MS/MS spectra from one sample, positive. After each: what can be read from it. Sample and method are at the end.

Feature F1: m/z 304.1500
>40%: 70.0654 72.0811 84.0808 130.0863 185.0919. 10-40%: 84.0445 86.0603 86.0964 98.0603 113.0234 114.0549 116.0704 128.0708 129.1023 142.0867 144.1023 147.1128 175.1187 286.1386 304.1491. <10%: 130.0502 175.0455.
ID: Likely formula C12H21N3O6 ([M+H]+, ion C12H22N3O6+). RT 0.3 min.
Peaks: 70.0654 C4H8N+ | 72.0811 C4H10N+ | 84.0445 C4H6NO+ | 84.0808 C5H10N+ | 86.0603 C4H8NO+ | 86.0964 C5H12N+ | 98.0603 C5H8NO+ | 113.0234 C5H5O3+ | 114.0549 C5H8NO2+ | 116.0704 C5H10NO2+ | 128.0708 C6H10NO2+ | 129.1023 C6H13N2O+ | 130.0502 C5H8NO3+ | 130.0863 C6H12NO2+ | 142.0867 C7H12NO2+ | 144.1023 C7H14NO2+ | 147.1128 C6H15N2O2+ | 185.0919 C8H13N2O3+ | 286.1386 C12H20N3O5+ (H2O lost) | 304.1491 C12H22N3O6+ precursor

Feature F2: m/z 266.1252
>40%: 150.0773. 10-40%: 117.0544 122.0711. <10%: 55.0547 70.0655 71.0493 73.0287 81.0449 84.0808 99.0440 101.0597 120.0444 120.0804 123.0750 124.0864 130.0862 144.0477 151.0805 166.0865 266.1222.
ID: Likely formula C11H15N5O3 ([M+H]+, ion C11H16N5O3+). RT 0.5 min.
Possible structures for C11H15N5O3 [M+H]+ (probability): N6-Methyl-deoxyadenosine, CNc1ncnc2c1ncn2C1CC(O)C(CO)O1, p=22% | none of these, p=78%
Peaks: 84.0808 C5H10N+ | 117.0544 C5H9O3+ | 122.0711 C6H8N3+ | 150.0773 C6H8N5+ | 266.1222 C11H16N5O3+ precursor

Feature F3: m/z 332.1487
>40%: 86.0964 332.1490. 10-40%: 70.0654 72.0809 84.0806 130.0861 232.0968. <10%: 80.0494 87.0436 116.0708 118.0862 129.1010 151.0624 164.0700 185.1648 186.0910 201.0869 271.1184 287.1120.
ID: Best ion formula, uncertain: C18H22NO5+. RT 0.6 min.
Peaks: 70.0654 C4H8N+ | 72.0809 C4H10N+ | 80.0494 C5H6N+ | 84.0806 C5H10N+ | 86.0964 C5H12N+ | 87.0436 C4H7O2+ | 116.0708 C5H10NO2+ | 118.0862 C5H12NO2+ | 130.0861 C6H12NO2+ | 151.0624 C8H9NO2+• | 164.0700 C9H10NO2+ | 186.0910 C12H12NO+ | 232.0968 C13H14NO3+ | 332.1490 C18H22NO5+ precursor

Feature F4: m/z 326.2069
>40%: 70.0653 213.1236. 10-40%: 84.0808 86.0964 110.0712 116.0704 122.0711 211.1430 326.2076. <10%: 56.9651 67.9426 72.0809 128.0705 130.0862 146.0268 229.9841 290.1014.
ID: Likely formula C16H27N3O4 ([M+H]+, ion C16H28N3O4+). RT 0.6 min.
Possible structures for C16H27N3O4 [M+H]+ (probability): Ile-Pro-Pro, CCC(C)C(N)C(=O)N1CCCC1C(=O)N1CCCC1C(=O)O, p=15% | Leu-Pro-Pro, CC(C)CC(N)C(=O)N1CCCC1C(=O)N1CCCC1C(=O)O, p=13% | none of these, p=72%
Peaks: 70.0653 C4H8N+ | 72.0809 C4H10N+ | 84.0808 C5H10N+ | 86.0964 C5H12N+ | 110.0712 C5H8N3+ | 116.0704 C5H10NO2+ | 122.0711 C6H8N3+ | 128.0705 C6H10NO2+ | 130.0862 C6H12NO2+ | 211.1430 C11H19N2O2+ | 213.1236 C10H17N2O3+ | 326.2076 C16H28N3O4+ precursor

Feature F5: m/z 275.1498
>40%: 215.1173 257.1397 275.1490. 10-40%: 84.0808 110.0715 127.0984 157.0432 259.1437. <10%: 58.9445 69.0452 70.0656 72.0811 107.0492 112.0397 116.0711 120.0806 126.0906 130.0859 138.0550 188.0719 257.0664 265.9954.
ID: The ion is C14H19N4O2+. RT 0.7 min.
Peaks: 69.0452 C3H5N2+ | 70.0656 C4H8N+ | 72.0811 C4H10N+ | 84.0808 C5H10N+ | 107.0492 C7H7O+ | 110.0715 C5H8N3+ | 112.0397 C5H6NO2+ | 116.0711 C5H10NO2+ | 120.0806 C8H10N+ | 126.0906 C7H12NO+ | 127.0984 C5H11N4+ | 130.0859 C6H12NO2+ | 138.0550 C7H8NO2+ | 215.1173 C13H15N2O+ (CH4N2O lost) | 257.1397 C14H17N4O+ (H2O lost) | 275.1490 C14H19N4O2+ precursor

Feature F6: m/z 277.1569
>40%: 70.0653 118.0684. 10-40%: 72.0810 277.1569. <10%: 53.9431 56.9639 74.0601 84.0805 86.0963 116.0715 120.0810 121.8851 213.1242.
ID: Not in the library, but it fragments like Met-Leu (CSCCC(N)C(=O)NC(CC(C)C)C(=O)O) offset by +14.0157 = +CH2. Ion C12H25N2O3S+, neutral C12H24N2O3S. Reads as one more CH2 (methylated form or homolog). Treat the relationship as a lead only. RT 2.1 min.
Peaks: 70.0653 C4H8N+ | 74.0601 C3H8NO+ | 84.0805 C5H10N+ | 86.0963 C5H12N+ | 116.0715 C5H10NO2+ | 118.0684 C5H12NS+ | 120.0810 C8H10N+ | 277.1569 C12H25N2O3S+ precursor

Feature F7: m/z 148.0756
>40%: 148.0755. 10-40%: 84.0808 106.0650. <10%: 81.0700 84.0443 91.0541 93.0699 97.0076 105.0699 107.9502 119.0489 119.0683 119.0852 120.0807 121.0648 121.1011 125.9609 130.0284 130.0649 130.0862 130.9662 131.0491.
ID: The ion is C9H10NO+. RT 3.0 min.
Possible structures for C9H9NO [M+H]+ (probability): O=C1CCc2ccccc2N1, p=38% | 2,3-dihydro-1H-quinolin-4-one, O=C1CCNc2ccccc21, p=5% | none of these, p=57%
Peaks: 81.0700 C6H9+ (C3HNO lost) | 84.0443 C4H6NO+ (C5H4 lost) | 91.0541 C7H7+ (C2H3NO lost) | 93.0699 C7H9+ (C2HNO lost) | 105.0699 C8H9+ (HNCO lost) | 106.0650 C7H8N+ (C2H2O lost) | 119.0489 C8H7O+ (CH3N lost) | 120.0807 C8H10N+ (CO lost) | 121.0648 C8H9O+ (HCN lost) | 130.0649 C9H8N+ (H2O lost) | 131.0491 C9H7O+ (NH3 lost) | 148.0755 C9H10NO+ precursor

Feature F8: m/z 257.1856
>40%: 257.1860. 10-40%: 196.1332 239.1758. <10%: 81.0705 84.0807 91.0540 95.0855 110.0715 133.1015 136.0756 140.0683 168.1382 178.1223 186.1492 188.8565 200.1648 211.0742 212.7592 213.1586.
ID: The ion is C13H25N2O3+. RT 3.0 min.
Peaks: 81.0705 C6H9+ | 84.0807 C5H10N+ | 91.0540 C7H7+ | 95.0855 C7H11+ | 133.1015 C10H13+ | 136.0756 C8H10NO+ | 168.1382 C10H18NO+ (C3H7NO2 lost) | 178.1223 C11H16NO+ (C2H9NO2 lost) | 186.1492 C10H20NO2+ (C3H5NO lost) | 196.1332 C11H18NO2+ (C2H7NO lost) | 200.1648 C11H22NO2+ (C2H3NO lost) | 213.1586 C11H21N2O2+ (C2H4O lost) | 239.1758 C13H23N2O2+ (H2O lost) | 257.1860 C13H25N2O3+ precursor

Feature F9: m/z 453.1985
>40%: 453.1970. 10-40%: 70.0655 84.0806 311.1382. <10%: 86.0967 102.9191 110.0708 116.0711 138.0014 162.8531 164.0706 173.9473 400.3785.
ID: Likely formula C23H30N2O6 ([M+Na]+, ion C23H30N2NaO6+). Likely class: Phenols. This ion alone may not settle the call. RT 3.1 min.
Peaks: 70.0655 C4H8N+ | 84.0806 C5H10N+ | 86.0967 C5H12N+ | 116.0711 C5H10NO2+ | 164.0706 C9H10NO2+ | 311.1382 C18H19N2O3+ | 453.1970 C23H30N2NaO6+ precursor

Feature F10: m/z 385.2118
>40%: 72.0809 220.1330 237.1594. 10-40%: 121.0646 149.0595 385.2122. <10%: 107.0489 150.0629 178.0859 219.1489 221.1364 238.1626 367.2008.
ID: The ion is C22H29N2O4+. RT 3.5 min.
Peaks: 72.0809 C4H10N+ | 121.0646 C8H9O+ | 149.0595 C9H9O2+ | 219.1489 C13H19N2O+ | 220.1330 C13H18NO2+ | 237.1594 C13H21N2O2+ | 385.2122 C22H29N2O4+ precursor

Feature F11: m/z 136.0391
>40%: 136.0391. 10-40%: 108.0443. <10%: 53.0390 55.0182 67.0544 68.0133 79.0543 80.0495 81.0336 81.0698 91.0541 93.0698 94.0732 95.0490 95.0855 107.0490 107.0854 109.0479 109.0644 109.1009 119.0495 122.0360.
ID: The ion is C7H6NO2+. RT 3.6 min.
Peaks: 55.0182 C3H3O+ (C4H3NO lost) | 68.0133 C3H2NO+ (C4H4O lost) | 80.0495 C5H6N+ (C2O2 lost) | 81.0336 C5H5O+ (C2HNO lost) | 108.0443 C6H6NO+ (CO lost) | 136.0391 C7H6NO2+ precursor

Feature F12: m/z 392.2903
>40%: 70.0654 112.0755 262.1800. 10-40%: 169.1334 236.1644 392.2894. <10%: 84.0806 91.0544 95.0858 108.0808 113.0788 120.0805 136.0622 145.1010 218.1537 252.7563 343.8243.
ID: Ion C22H38N3O3+; neutral C22H37N3O3, RDBE 6; structure open. RT 3.6 min.
Peaks: 70.0654 C4H8N+ | 108.0808 C7H10N+ | 112.0755 C6H10NO+ | 120.0805 C8H10N+ | 169.1334 C9H17N2O+ | 218.1537 C14H20NO+ | 236.1644 C14H22NO2+ | 262.1800 C16H24NO2+ | 392.2894 C22H38N3O3+ precursor

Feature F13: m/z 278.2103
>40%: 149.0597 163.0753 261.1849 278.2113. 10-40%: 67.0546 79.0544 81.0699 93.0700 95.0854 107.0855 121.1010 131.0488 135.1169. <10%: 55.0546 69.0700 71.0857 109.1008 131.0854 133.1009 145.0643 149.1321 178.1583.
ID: The ion is C17H28NO2+. RT 4.1 min.
Peaks: 55.0546 C4H7+ | 67.0546 C5H7+ | 69.0700 C5H9+ | 71.0857 C5H11+ | 79.0544 C6H7+ | 81.0699 C6H9+ | 93.0700 C7H9+ | 95.0854 C7H11+ | 107.0855 C8H11+ | 109.1008 C8H13+ | 121.1010 C9H13+ | 131.0488 C9H7O+ | 131.0854 C10H11+ | 133.1009 C10H13+ | 135.1169 C10H15+ | 145.0643 C10H9O+ | 149.0597 C9H9O2+ | 149.1321 C11H17+ | 163.0753 C10H11O2+ | 178.1583 C12H20N+ | 261.1849 C17H25O2+ (NH3 lost) | 278.2113 C17H28NO2+ precursor

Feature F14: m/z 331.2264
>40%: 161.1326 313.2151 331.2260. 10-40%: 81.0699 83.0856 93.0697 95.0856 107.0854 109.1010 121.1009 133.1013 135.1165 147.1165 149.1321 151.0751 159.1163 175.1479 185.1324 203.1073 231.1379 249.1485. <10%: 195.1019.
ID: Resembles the [M+H-H2O]+ spectrum of Androsterone (CC12CCC3C(CCC4CC(O)CCC43C)C1CCC2=O, m/z 273.2213); the precursor differs by +C2H2O2. Ion formula C21H31O3+. The formula is firmer than the structure. RT 4.2 min.
Peaks: 81.0699 C6H9+ | 83.0856 C6H11+ | 93.0697 C7H9+ | 95.0856 C7H11+ | 107.0854 C8H11+ | 109.1010 C8H13+ | 121.1009 C9H13+ | 133.1013 C10H13+ | 135.1165 C10H15+ | 147.1165 C11H15+ | 149.1321 C11H17+ | 151.0751 C9H11O2+ | 159.1163 C12H15+ | 161.1326 C12H17+ | 175.1479 C13H19+ | 185.1324 C14H17+ | 195.1019 C11H15O3+ | 203.1073 C13H15O2+ | 231.1379 C15H19O2+ | 313.2151 C21H29O2+ (H2O lost) | 331.2260 C21H31O3+ precursor

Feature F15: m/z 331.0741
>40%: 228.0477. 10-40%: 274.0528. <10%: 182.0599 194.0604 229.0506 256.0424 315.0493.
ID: Best ion formula, uncertain: C16H15N2O4S+. Likely class: Carboxylic acids and derivatives. RT 4.4 min.
Possible structures for C16H14N2O4S [M+H]+ (probability): CC(C(=O)NCC(=O)O)c1ccc2oc(-c3cccs3)nc2c1 (in silico), p=12% | none of these, p=88%
Peaks: 228.0477 C13H10NOS+ | 256.0424 C14H10NO2S+ (C2H5NO2 lost) | 274.0528 C14H12NO3S+ (C2H3NO lost)

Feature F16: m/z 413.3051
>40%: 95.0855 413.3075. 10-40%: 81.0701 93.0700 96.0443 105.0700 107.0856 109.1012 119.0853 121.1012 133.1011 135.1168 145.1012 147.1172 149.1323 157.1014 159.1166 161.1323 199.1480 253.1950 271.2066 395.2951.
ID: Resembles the [M+H-H2O]+ spectrum of Asiatic Acid (CC1CCC2(C(=O)O)CCC3(C)C(=CCC4C5(C)CC(O)C(O)C(C)(CO)C5CCC43C)C2C1C, m/z 471.3469); the precursor differs by -C3H6O. Ion formula C27H41O3+. The link is tentative. RT 4.6 min.
Peaks: 81.0701 C6H9+ | 93.0700 C7H9+ | 95.0855 C7H11+ | 105.0700 C8H9+ | 107.0856 C8H11+ | 109.1012 C8H13+ | 119.0853 C9H11+ | 121.1012 C9H13+ | 133.1011 C10H13+ | 135.1168 C10H15+ | 145.1012 C11H13+ | 147.1172 C11H15+ | 149.1323 C11H17+ | 157.1014 C12H13+ | 159.1166 C12H15+ | 161.1323 C12H17+ | 199.1480 C15H19+ | 395.2951 C27H39O2+ (H2O lost) | 413.3075 C27H41O3+ precursor

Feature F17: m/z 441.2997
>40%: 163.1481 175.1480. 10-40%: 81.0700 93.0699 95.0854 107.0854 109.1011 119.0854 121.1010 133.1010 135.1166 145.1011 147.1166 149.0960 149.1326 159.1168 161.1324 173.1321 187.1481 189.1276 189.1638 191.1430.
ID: Likely formula C28H40O4 ([M+H]+, ion C28H41O4+). RT 4.7 min.
Peaks: 81.0700 C6H9+ | 93.0699 C7H9+ | 95.0854 C7H11+ | 107.0854 C8H11+ | 109.1011 C8H13+ | 119.0854 C9H11+ | 121.1010 C9H13+ | 133.1010 C10H13+ | 135.1166 C10H15+ | 145.1011 C11H13+ | 147.1166 C11H15+ | 149.0960 C10H13O+ | 149.1326 C11H17+ | 159.1168 C12H15+ | 161.1324 C12H17+ | 163.1481 C12H19+ | 173.1321 C13H17+ | 175.1480 C13H19+ | 187.1481 C14H19+ | 189.1276 C13H17O+ | 189.1638 C14H21+ | 191.1430 C13H19O+

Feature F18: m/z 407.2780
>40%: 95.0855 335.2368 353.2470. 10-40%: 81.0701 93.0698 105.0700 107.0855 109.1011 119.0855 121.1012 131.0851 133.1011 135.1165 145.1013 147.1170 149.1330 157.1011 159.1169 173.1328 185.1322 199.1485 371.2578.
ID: Likely formula C24H38O5 ([M+H]+, ion C24H39O5+). Likely class: Steroids and steroid derivatives. RT 4.8 min.
Possible structures for C24H38O5 [M+H]+ (probability): CC(CCC(=O)O)C1CCC2C3C(=O)C(O)C4CC(O)CCC4(C)C3CCC12C, p=14% | 3alpha,12beta-Dihydroxy-11-oxo-5beta-cholan-24-oic Acid, CC(CCC(=O)O)C1CCC2C3CCC4CC(O)CCC4(C)C3C(=O)C(O)C12C, p=6% | 7-Ketodeoxycholic acid, CC(CCC(=O)O)C1CCC2C3C(=O)CC4CC(O)CCC4(C)C3CC(O)C12C, p=4% | CC(CCC(=O)O)C1CCC2C3CCC4CC(O)CCC4(C)C3CC(=O)OC12C, p=4% | none of these, p=72%
Peaks: 81.0701 C6H9+ | 93.0698 C7H9+ | 95.0855 C7H11+ | 105.0700 C8H9+ | 107.0855 C8H11+ | 109.1011 C8H13+ | 119.0855 C9H11+ | 121.1012 C9H13+ | 131.0851 C10H11+ | 133.1011 C10H13+ | 135.1165 C10H15+ | 145.1013 C11H13+ | 147.1170 C11H15+ | 149.1330 C11H17+ | 157.1011 C12H13+ | 159.1169 C12H15+ | 173.1328 C13H17+ | 185.1322 C14H17+ | 199.1485 C15H19+ | 335.2368 C24H31O+ (H8O4 lost) | 353.2470 C24H33O2+ (3 H2O lost) | 371.2578 C24H35O3+ (2 H2O lost)

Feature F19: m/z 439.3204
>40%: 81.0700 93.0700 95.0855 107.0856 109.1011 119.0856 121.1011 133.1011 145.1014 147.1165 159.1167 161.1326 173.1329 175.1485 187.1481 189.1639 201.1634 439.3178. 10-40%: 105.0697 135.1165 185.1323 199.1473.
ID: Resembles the [M+H-H2O]+ spectrum of enoxolone (CC1(C(=O)O)CCC2(C)CCC3(C)C(=CC(=O)C4C5(C)CCC(O)C(C)(C)C5CCC43C)C2C1, m/z 453.3363); the precursor differs by -CH2. Ion formula C29H43O3+. The scaffold is a hypothesis. RT 4.9 min.
Peaks: 81.0700 C6H9+ | 93.0700 C7H9+ | 95.0855 C7H11+ | 105.0697 C8H9+ | 107.0856 C8H11+ | 109.1011 C8H13+ | 119.0856 C9H11+ | 121.1011 C9H13+ | 133.1011 C10H13+ | 135.1165 C10H15+ | 145.1014 C11H13+ | 147.1165 C11H15+ | 159.1167 C12H15+ | 161.1326 C12H17+ | 173.1329 C13H17+ | 175.1485 C13H19+ | 185.1323 C14H17+ | 187.1481 C14H19+ | 189.1639 C14H21+ | 199.1473 C15H19+ | 201.1634 C15H21+ | 439.3178 C29H43O3+ precursor

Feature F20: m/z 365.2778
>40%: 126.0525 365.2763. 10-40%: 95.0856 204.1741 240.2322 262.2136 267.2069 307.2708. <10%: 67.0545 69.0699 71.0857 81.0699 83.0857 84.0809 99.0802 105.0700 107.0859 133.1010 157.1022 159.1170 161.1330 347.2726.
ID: The ion is C19H38N2NaO3+. This ion alone may not settle the call. RT 4.9 min.
Peaks: 67.0545 C5H7+ | 69.0699 C5H9+ | 71.0857 C5H11+ | 81.0699 C6H9+ | 83.0857 C6H11+ | 84.0809 C5H10N+ | 95.0856 C7H11+ | 99.0802 C6H11O+ | 105.0700 C8H9+ | 107.0859 C8H11+ | 126.0525 C4H9NNaO2+ | 133.1010 C10H13+ | 159.1170 C12H15+ | 161.1330 C12H17+ | 240.2322 C15H30NO+ | 262.2136 C15H29NNaO+ | 267.2069 C15H27N2O2+ (C4H11NaO lost) | 307.2708 C17H36N2NaO+ (C2H2O2 lost) | 365.2763 C19H38N2NaO3+ precursor

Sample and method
Sample origin: Mus musculus
Acquired on: Q Exactive
Latitude and longitude as deposited: 42.06 N, 87.67 W
Strain: C57BL/6N
Time: pre sleep deprivation
Treatment: MV
Method: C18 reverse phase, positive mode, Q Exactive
Sleep: sleep deprivation
Material: stool
Extract: methanol-water (1:1)
Study: ONR Primary - Stool
Tags: sleep, GNPS, ONR, Stool, Metabolomics
Accession: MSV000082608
